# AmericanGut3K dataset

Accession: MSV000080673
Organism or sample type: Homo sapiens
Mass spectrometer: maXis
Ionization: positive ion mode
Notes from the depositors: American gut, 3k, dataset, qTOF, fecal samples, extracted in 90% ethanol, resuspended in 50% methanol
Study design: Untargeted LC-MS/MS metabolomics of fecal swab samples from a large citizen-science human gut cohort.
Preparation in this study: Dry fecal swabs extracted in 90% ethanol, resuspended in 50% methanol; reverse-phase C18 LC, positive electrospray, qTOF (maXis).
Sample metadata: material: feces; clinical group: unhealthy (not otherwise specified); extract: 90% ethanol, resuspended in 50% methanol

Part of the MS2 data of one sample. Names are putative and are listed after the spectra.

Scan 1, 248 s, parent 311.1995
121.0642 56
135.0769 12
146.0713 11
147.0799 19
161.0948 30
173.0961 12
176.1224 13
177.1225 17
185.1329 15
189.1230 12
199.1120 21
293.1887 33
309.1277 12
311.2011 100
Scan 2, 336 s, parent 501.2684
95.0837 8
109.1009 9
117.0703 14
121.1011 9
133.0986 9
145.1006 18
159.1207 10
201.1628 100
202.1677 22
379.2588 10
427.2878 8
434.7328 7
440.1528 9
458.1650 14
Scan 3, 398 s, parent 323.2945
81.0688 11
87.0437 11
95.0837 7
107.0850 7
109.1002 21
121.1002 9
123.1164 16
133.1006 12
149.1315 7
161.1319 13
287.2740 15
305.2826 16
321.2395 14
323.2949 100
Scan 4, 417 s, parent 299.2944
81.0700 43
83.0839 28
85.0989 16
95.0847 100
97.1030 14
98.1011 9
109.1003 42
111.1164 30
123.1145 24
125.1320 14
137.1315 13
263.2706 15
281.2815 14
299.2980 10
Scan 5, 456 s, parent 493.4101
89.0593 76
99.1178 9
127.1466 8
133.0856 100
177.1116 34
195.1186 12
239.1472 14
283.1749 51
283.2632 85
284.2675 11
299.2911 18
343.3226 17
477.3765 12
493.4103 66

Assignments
1 (311.1995): Composition C21H27O2+; not identified further. Likely class: Steroids and steroid derivatives. May be an in-source fragment. Confidence 0.99.
Assigned peaks: m/z 121.0642 C8H9O+ | m/z 146.0713 C10H10O+• | m/z 147.0799 C10H11O+ | m/z 161.0948 C11H13O+ | m/z 173.0961 C12H13O+ | m/z 185.1329 C14H17+ | m/z 199.1120 C14H15O+ | m/z 293.1887 C21H25O+ (loss of H2O) | m/z 311.2011 C21H27O2+ (precursor)
2 (501.2684): Composition C25H41O10+; not identified further.
Assigned peaks: m/z 109.1009 C8H13+ | m/z 117.0703 C9H9+ | m/z 121.1011 C9H13+ | m/z 145.1006 C11H13+ | m/z 201.1628 C15H21+
3 (323.2945): Composition C21H39O2+; not identified further.
Assigned peaks: m/z 81.0688 C6H9+ | m/z 87.0437 C4H7O2+ | m/z 107.0850 C8H11+ | m/z 109.1002 C8H13+ | m/z 121.1002 C9H13+ | m/z 123.1164 C9H15+ | m/z 133.1006 C10H13+ | m/z 149.1315 C11H17+ | m/z 161.1319 C12H17+ | m/z 287.2740 C21H35+ (loss of 2 H2O) | m/z 305.2826 C21H37O+ (loss of H2O) | m/z 323.2949 C21H39O2+ (precursor)
4 (299.2944): Composition C19H39O2+; not identified further. This ion alone may not settle the call. Confidence 0.92.
Assigned peaks: m/z 81.0700 C6H9+ | m/z 95.0847 C7H11+ | m/z 109.1003 C8H13+ | m/z 111.1164 C8H15+ | m/z 125.1320 C9H17+ | m/z 137.1315 C10H17+ | m/z 281.2815 C19H37O+ (loss of H2O)
5 (493.4101): C27H57O7+; most likely C27H56O7 as [M+H]+. No structure assigned. Likely class: Organooxygen compounds. Confidence 0.92.
Candidates for C27H56O7 [M+H]+, with the chance of each: CCCCCCCCCCCCCCCOCCOCCOCCOCCOCCOCCO 0.45 | not listed 0.55
Assigned peaks: m/z 239.1472 C10H23O6+ | m/z 283.1749 C12H27O7+ | m/z 477.3765 C26H53O7+ (loss of CH4) | m/z 493.4103 C27H57O7+ (precursor)
